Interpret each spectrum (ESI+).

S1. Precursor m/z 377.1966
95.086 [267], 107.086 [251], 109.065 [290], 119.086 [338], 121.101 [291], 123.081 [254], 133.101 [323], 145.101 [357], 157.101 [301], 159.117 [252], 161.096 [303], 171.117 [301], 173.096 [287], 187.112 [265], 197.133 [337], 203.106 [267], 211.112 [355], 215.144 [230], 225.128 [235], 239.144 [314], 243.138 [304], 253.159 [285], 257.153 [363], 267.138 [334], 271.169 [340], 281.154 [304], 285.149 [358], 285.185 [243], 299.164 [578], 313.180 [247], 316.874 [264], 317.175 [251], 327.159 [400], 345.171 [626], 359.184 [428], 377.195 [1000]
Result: C21H29O6+; most likely C21H28O6 as [M+H]+. No structure assigned. RT 9.2 min.
Peak assignments: m/z 377.195 C21H29O6+ precursor; m/z 359.184 C21H27O5+ (loss of H2O); m/z 345.171 C20H25O5+ (loss of CH4O); m/z 327.159 C20H23O4+ (loss of CH6O2); m/z 317.175 C19H25O4+ (loss of C2H4O2); m/z 313.180 C20H25O3+ (loss of CH2O2 + H2O); m/z 299.164 C19H23O3+ (loss of C2H6O3); m/z 285.185 C19H25O2+ (loss of C2H4O4); m/z 285.149 C18H21O3+ (loss of C3H8O3); m/z 281.154 C19H21O2+ (loss of C2H8O4); m/z 271.169 C18H23O2+; m/z 267.138 C18H19O2+; m/z 257.153 C17H21O2+; m/z 253.159 C18H21O+; m/z 243.138 C16H19O2+; m/z 239.144 C17H19O+; m/z 225.128 C16H17O+; m/z 215.144 C15H19O+; m/z 211.112 C15H15O+; m/z 203.106 C13H15O2+; m/z 197.133 C15H17+; m/z 187.112 C13H15O+; m/z 173.096 C12H13O+; m/z 171.117 C13H15+; m/z 161.096 C11H13O+; m/z 159.117 C12H15+; m/z 157.101 C12H13+; m/z 145.101 C11H13+; m/z 133.101 C10H13+; m/z 123.081 C8H11O+; m/z 121.101 C9H13+; m/z 119.086 C9H11+; m/z 109.065 C7H9O+; m/z 107.086 C8H11+; m/z 95.086 C7H11+

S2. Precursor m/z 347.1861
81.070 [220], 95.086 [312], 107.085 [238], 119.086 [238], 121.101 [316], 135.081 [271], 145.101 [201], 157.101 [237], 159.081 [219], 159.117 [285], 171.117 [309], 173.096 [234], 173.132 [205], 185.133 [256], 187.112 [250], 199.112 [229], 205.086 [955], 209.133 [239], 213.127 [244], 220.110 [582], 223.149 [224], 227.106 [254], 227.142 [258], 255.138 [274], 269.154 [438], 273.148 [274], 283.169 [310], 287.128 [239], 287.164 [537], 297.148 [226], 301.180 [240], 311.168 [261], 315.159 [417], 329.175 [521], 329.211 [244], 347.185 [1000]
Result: Ion formula C20H27O5+; adduct and structure open. RT 9.2 min.
Peak assignments: m/z 347.185 C20H27O5+ precursor; m/z 329.175 C20H25O4+ (loss of H2O); m/z 315.159 C19H23O4+ (loss of CH4O); m/z 301.180 C19H25O3+ (loss of CH2O2); m/z 297.148 C19H21O3+ (loss of CH6O2); m/z 287.164 C18H23O3+ (loss of C2H4O2); m/z 287.128 C17H19O4+ (loss of C3H8O); m/z 283.169 C19H23O2+ (loss of CH2O2 + H2O); m/z 273.148 C17H21O3+ (loss of C3H6O2); m/z 269.154 C18H21O2+ (loss of C2H6O3); m/z 255.138 C17H19O2+ (loss of C3H8O3); m/z 227.142 C16H19O+; m/z 227.106 C15H15O2+; m/z 223.149 C17H19+; m/z 220.110 C13H16O3+•; m/z 213.127 C15H17O+; m/z 209.133 C16H17+; m/z 205.086 C12H13O3+; m/z 199.112 C14H15O+; m/z 187.112 C13H15O+; m/z 185.133 C14H17+; m/z 173.132 C13H17+; m/z 173.096 C12H13O+; m/z 171.117 C13H15+; m/z 159.117 C12H15+; m/z 159.081 C11H11O+; m/z 157.101 C12H13+; m/z 145.101 C11H13+; m/z 135.081 C9H11O+; m/z 121.101 C9H13+; m/z 119.086 C9H11+; m/z 107.085 C8H11+; m/z 95.086 C7H11+; m/z 81.070 C6H9+

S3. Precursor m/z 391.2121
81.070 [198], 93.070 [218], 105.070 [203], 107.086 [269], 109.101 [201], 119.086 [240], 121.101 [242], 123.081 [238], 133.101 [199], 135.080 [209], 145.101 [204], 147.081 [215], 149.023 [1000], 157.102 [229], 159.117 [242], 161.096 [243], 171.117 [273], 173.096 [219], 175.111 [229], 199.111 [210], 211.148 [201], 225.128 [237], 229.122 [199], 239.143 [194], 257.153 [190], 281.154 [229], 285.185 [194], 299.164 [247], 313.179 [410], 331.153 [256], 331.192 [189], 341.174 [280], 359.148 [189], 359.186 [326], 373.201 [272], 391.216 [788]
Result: Not annotated. RT 9.2 min.

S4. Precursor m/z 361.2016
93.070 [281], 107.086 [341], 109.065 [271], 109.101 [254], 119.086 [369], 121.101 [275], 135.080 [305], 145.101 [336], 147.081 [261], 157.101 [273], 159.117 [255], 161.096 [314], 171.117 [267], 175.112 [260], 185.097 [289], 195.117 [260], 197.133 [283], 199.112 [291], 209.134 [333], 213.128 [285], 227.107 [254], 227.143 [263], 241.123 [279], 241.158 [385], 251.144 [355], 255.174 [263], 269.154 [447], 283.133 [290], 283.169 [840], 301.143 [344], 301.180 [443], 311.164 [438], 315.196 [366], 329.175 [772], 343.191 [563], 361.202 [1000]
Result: Ion formula C21H29O5+; adduct and structure open. RT 9.3 min.
Peak assignments: m/z 361.202 C21H29O5+ precursor; m/z 343.191 C21H27O4+ (loss of H2O); m/z 329.175 C20H25O4+ (loss of CH4O); m/z 315.196 C20H27O3+ (loss of CH2O2); m/z 311.164 C20H23O3+ (loss of CH6O2); m/z 301.180 C19H25O3+ (loss of C2H4O2); m/z 301.143 C18H21O4+ (loss of C3H8O); m/z 283.169 C19H23O2+ (loss of C2H6O3); m/z 283.133 C18H19O3+ (loss of C3H10O2); m/z 269.154 C18H21O2+ (loss of C3H8O3); m/z 255.174 C18H23O+; m/z 251.144 C18H19O+; m/z 241.158 C17H21O+; m/z 241.123 C16H17O2+; m/z 227.143 C16H19O+; m/z 227.107 C15H15O2+; m/z 213.128 C15H17O+; m/z 199.112 C14H15O+; m/z 197.133 C15H17+; m/z 195.117 C15H15+; m/z 185.097 C13H13O+; m/z 175.112 C12H15O+; m/z 171.117 C13H15+; m/z 161.096 C11H13O+; m/z 159.117 C12H15+; m/z 157.101 C12H13+; m/z 147.081 C10H11O+; m/z 145.101 C11H13+; m/z 135.080 C9H11O+; m/z 121.101 C9H13+; m/z 119.086 C9H11+; m/z 109.101 C8H13+; m/z 109.065 C7H9O+; m/z 107.086 C8H11+; m/z 93.070 C7H9+

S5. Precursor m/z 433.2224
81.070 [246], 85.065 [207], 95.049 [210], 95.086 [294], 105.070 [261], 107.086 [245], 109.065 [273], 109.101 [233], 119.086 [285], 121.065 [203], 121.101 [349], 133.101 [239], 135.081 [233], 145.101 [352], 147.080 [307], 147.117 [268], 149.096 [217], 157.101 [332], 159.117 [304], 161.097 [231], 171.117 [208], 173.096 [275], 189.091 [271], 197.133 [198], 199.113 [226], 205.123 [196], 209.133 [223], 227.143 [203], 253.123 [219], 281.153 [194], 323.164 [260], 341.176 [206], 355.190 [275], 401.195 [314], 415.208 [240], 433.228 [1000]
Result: Unassigned. RT 9.3 min.

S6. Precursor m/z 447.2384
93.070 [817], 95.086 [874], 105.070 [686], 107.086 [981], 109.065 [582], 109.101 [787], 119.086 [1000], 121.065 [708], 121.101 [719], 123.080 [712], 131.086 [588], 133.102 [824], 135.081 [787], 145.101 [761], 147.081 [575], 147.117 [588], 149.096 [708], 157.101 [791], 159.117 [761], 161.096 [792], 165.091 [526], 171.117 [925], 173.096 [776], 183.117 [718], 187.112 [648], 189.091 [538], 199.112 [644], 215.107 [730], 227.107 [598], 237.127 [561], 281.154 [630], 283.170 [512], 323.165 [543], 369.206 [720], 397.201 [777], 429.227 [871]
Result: C25H35O7+; most likely C25H34O7 as [M+H]+. No structure assigned. RT 9.3 min.
Peak assignments: m/z 429.227 C25H33O6+ (loss of H2O); m/z 397.201 C24H29O5+ (loss of CH6O2); m/z 369.206 C23H29O4+ (loss of C2H6O3); m/z 283.170 C19H23O2+; m/z 281.154 C19H21O2+; m/z 237.127 C17H17O+; m/z 227.107 C15H15O2+; m/z 215.107 C14H15O2+; m/z 199.112 C14H15O+; m/z 189.091 C12H13O2+; m/z 187.112 C13H15O+; m/z 183.117 C14H15+; m/z 173.096 C12H13O+; m/z 171.117 C13H15+; m/z 165.091 C10H13O2+; m/z 161.096 C11H13O+; m/z 159.117 C12H15+; m/z 157.101 C12H13+; m/z 149.096 C10H13O+; m/z 147.117 C11H15+; m/z 147.081 C10H11O+; m/z 145.101 C11H13+; m/z 135.081 C9H11O+; m/z 133.102 C10H13+; m/z 131.086 C10H11+; m/z 123.080 C8H11O+; m/z 121.101 C9H13+; m/z 121.065 C8H9O+; m/z 119.086 C9H11+; m/z 109.101 C8H13+; m/z 109.065 C7H9O+; m/z 107.086 C8H11+; m/z 105.070 C8H9+; m/z 95.086 C7H11+; m/z 93.070 C7H9+
Ranked candidates for C25H34O7 [M+H]+: Atranone U, COC1(C)OC2C(C)=CCC3=C(C(C)C)C(O)C(=O)OC3(C)CCC(C)=C3OC(=O)C1C32: 0.19; Atranone B, COC1=C(C(C)C)C2CC=C(C)C3OC(C)(O)C4C(=O)OC(=C(C)CCC2(C)OC1=O)C34: 0.11; C=C1C2CCC3(C)C(C(C)=O)OC(=O)CC13OC1CC(=O)C(C)(C)C(CC(=O)OC)C12C: 0.10; none of these: 0.60

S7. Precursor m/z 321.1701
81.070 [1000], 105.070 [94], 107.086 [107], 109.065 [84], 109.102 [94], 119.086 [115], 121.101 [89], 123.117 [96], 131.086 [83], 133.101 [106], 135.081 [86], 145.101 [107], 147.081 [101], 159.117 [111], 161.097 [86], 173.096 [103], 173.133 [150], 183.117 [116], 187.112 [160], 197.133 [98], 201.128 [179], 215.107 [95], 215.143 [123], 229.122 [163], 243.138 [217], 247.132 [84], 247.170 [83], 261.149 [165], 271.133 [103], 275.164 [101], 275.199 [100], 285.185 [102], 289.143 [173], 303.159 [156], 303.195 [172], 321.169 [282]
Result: Ion formula C18H25O5+; adduct and structure open. RT 9.3 min.
Peak assignments: m/z 321.169 C18H25O5+ precursor; m/z 303.159 C18H23O4+ (loss of H2O); m/z 289.143 C17H21O4+ (loss of CH4O); m/z 275.164 C17H23O3+ (loss of CH2O2); m/z 271.133 C17H19O3+ (loss of CH6O2); m/z 261.149 C16H21O3+ (loss of C2H4O2); m/z 247.170 C16H23O2+ (loss of C2H2O3); m/z 247.132 C15H19O3+ (loss of C3H6O2); m/z 243.138 C16H19O2+ (loss of C2H6O3); m/z 229.122 C15H17O2+ (loss of C3H8O3); m/z 215.143 C15H19O+; m/z 215.107 C14H15O2+; m/z 201.128 C14H17O+; m/z 197.133 C15H17+; m/z 187.112 C13H15O+; m/z 183.117 C14H15+; m/z 173.133 C13H17+; m/z 173.096 C12H13O+; m/z 161.097 C11H13O+; m/z 159.117 C12H15+; m/z 147.081 C10H11O+; m/z 145.101 C11H13+; m/z 135.081 C9H11O+; m/z 133.101 C10H13+; m/z 131.086 C10H11+; m/z 123.117 C9H15+; m/z 121.101 C9H13+; m/z 119.086 C9H11+; m/z 109.102 C8H13+; m/z 109.065 C7H9O+; m/z 107.086 C8H11+; m/z 105.070 C8H9+; m/z 81.070 C6H9+

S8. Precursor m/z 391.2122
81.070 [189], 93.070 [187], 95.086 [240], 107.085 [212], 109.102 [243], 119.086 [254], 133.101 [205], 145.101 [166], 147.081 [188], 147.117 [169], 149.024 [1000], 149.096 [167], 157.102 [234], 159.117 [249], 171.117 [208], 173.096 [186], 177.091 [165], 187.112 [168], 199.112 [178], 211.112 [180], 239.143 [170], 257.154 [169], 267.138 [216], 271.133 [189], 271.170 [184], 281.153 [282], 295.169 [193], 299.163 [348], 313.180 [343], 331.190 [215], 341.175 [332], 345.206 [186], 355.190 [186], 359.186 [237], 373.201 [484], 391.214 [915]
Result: No annotation. RT 9.3 min.

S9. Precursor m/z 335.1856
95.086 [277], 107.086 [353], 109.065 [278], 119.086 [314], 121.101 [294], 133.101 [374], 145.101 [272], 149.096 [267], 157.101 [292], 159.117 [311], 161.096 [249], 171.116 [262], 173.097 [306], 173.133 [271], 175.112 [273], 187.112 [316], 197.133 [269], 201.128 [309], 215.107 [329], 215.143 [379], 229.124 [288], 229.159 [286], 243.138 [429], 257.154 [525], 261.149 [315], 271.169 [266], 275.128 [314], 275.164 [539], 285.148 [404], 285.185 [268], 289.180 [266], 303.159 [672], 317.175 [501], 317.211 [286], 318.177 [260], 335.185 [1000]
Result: Ion formula C19H27O5+; adduct and structure open. RT 9.4 min.
Peak assignments: m/z 335.185 C19H27O5+ precursor; m/z 317.175 C19H25O4+ (loss of H2O); m/z 303.159 C18H23O4+ (loss of CH4O); m/z 289.180 C18H25O3+ (loss of CH2O2); m/z 285.148 C18H21O3+ (loss of CH6O2); m/z 275.164 C17H23O3+ (loss of C2H4O2); m/z 275.128 C16H19O4+ (loss of C3H8O); m/z 271.169 C18H23O2+ (loss of CH2O2 + H2O); m/z 261.149 C16H21O3+ (loss of C3H6O2); m/z 257.154 C17H21O2+ (loss of C2H6O3); m/z 243.138 C16H19O2+ (loss of C3H8O3); m/z 229.159 C16H21O+; m/z 215.143 C15H19O+; m/z 215.107 C14H15O2+; m/z 201.128 C14H17O+; m/z 197.133 C15H17+; m/z 187.112 C13H15O+; m/z 175.112 C12H15O+; m/z 173.133 C13H17+; m/z 173.097 C12H13O+; m/z 171.116 C13H15+; m/z 161.096 C11H13O+; m/z 159.117 C12H15+; m/z 157.101 C12H13+; m/z 149.096 C10H13O+; m/z 145.101 C11H13+; m/z 133.101 C10H13+; m/z 121.101 C9H13+; m/z 119.086 C9H11+; m/z 109.065 C7H9O+; m/z 107.086 C8H11+; m/z 95.086 C7H11+

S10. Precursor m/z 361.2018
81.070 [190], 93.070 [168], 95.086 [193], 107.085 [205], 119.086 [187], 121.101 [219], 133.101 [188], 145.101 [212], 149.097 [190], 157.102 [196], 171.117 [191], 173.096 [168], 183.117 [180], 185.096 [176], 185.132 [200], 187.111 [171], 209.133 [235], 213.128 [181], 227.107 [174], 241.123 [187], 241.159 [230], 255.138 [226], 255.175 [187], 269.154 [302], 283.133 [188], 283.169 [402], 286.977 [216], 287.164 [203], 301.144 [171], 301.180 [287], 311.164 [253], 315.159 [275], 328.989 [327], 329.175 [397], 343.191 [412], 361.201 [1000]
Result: Ion formula C21H29O5+; adduct and structure open. RT 9.4 min.
Peak assignments: m/z 361.201 C21H29O5+ precursor; m/z 343.191 C21H27O4+ (loss of H2O); m/z 329.175 C20H25O4+ (loss of CH4O); m/z 315.159 C19H23O4+ (loss of C2H6O); m/z 311.164 C20H23O3+ (loss of CH6O2); m/z 301.180 C19H25O3+ (loss of C2H4O2); m/z 301.144 C18H21O4+ (loss of C3H8O); m/z 287.164 C18H23O3+ (loss of C3H6O2); m/z 283.169 C19H23O2+ (loss of C2H6O3); m/z 283.133 C18H19O3+ (loss of C3H10O2); m/z 269.154 C18H21O2+ (loss of C3H8O3); m/z 255.175 C18H23O+; m/z 255.138 C17H19O2+; m/z 241.159 C17H21O+; m/z 241.123 C16H17O2+; m/z 227.107 C15H15O2+; m/z 213.128 C15H17O+; m/z 209.133 C16H17+; m/z 187.111 C13H15O+; m/z 185.132 C14H17+; m/z 185.096 C13H13O+; m/z 183.117 C14H15+; m/z 173.096 C12H13O+; m/z 171.117 C13H15+; m/z 157.102 C12H13+; m/z 149.097 C10H13O+; m/z 145.101 C11H13+; m/z 133.101 C10H13+; m/z 121.101 C9H13+; m/z 119.086 C9H11+; m/z 107.085 C8H11+; m/z 95.086 C7H11+; m/z 93.070 C7H9+; m/z 81.070 C6H9+

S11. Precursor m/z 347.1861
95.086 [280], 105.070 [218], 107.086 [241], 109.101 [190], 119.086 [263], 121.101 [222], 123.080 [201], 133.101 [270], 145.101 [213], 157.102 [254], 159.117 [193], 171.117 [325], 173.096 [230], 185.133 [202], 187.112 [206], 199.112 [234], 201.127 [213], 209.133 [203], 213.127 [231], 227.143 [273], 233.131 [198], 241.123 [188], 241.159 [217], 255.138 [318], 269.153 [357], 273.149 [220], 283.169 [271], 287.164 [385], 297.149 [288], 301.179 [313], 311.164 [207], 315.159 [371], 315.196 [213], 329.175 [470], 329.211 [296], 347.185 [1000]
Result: Ion formula C20H27O5+; adduct and structure open. RT 9.4 min.
Peak assignments: m/z 347.185 C20H27O5+ precursor; m/z 329.175 C20H25O4+ (loss of H2O); m/z 315.159 C19H23O4+ (loss of CH4O); m/z 311.164 C20H23O3+ (loss of 2 H2O); m/z 301.179 C19H25O3+ (loss of CH2O2); m/z 297.149 C19H21O3+ (loss of CH6O2); m/z 287.164 C18H23O3+ (loss of C2H4O2); m/z 283.169 C19H23O2+ (loss of CH2O2 + H2O); m/z 273.149 C17H21O3+ (loss of C3H6O2); m/z 269.153 C18H21O2+ (loss of C2H6O3); m/z 255.138 C17H19O2+ (loss of C3H8O3); m/z 241.159 C17H21O+; m/z 241.123 C16H17O2+; m/z 227.143 C16H19O+; m/z 213.127 C15H17O+; m/z 209.133 C16H17+; m/z 201.127 C14H17O+; m/z 199.112 C14H15O+; m/z 187.112 C13H15O+; m/z 185.133 C14H17+; m/z 173.096 C12H13O+; m/z 171.117 C13H15+; m/z 159.117 C12H15+; m/z 157.102 C12H13+; m/z 145.101 C11H13+; m/z 133.101 C10H13+; m/z 123.080 C8H11O+; m/z 121.101 C9H13+; m/z 119.086 C9H11+; m/z 109.101 C8H13+; m/z 107.086 C8H11+; m/z 105.070 C8H9+; m/z 95.086 C7H11+

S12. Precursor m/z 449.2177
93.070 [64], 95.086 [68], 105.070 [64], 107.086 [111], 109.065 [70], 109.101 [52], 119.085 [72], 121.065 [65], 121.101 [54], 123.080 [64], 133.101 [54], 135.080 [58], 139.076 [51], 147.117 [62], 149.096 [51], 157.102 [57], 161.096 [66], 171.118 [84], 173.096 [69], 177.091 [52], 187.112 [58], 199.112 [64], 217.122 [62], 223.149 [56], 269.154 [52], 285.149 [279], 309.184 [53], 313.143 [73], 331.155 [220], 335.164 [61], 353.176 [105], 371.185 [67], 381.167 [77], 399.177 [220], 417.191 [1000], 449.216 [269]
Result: C24H33O8+; most likely C24H32O8 as [M+H]+. No structure assigned. RT 9.4 min.
Peak assignments: m/z 449.216 C24H33O8+ precursor; m/z 417.191 C23H29O7+ (loss of CH4O); m/z 371.185 C22H27O5+ (loss of C2H6O3); m/z 353.176 C22H25O4+ (loss of C2H8O4); m/z 335.164 C22H23O3+; m/z 331.155 C19H23O5+; m/z 313.143 C19H21O4+; m/z 309.184 C21H25O2+; m/z 285.149 C18H21O3+; m/z 269.154 C18H21O2+; m/z 223.149 C17H19+; m/z 217.122 C14H17O2+; m/z 199.112 C14H15O+; m/z 187.112 C13H15O+; m/z 177.091 C11H13O2+; m/z 173.096 C12H13O+; m/z 171.118 C13H15+; m/z 161.096 C11H13O+; m/z 157.102 C12H13+; m/z 149.096 C10H13O+; m/z 147.117 C11H15+; m/z 139.076 C8H11O2+; m/z 135.080 C9H11O+; m/z 133.101 C10H13+; m/z 123.080 C8H11O+; m/z 121.101 C9H13+; m/z 121.065 C8H9O+; m/z 119.085 C9H11+; m/z 109.101 C8H13+; m/z 109.065 C7H9O+; m/z 107.086 C8H11+; m/z 105.070 C8H9+; m/z 95.086 C7H11+; m/z 93.070 C7H9+

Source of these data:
Source given for the study: environmental samples
Instrument: Q Exactive
Preparation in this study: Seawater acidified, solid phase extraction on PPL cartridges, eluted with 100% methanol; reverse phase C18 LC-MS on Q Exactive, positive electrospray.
Extract: solid phase extraction (PPL), methanol
Method: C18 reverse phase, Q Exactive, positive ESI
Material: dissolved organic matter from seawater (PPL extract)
Title: Lab ETNP 2017 and 2018
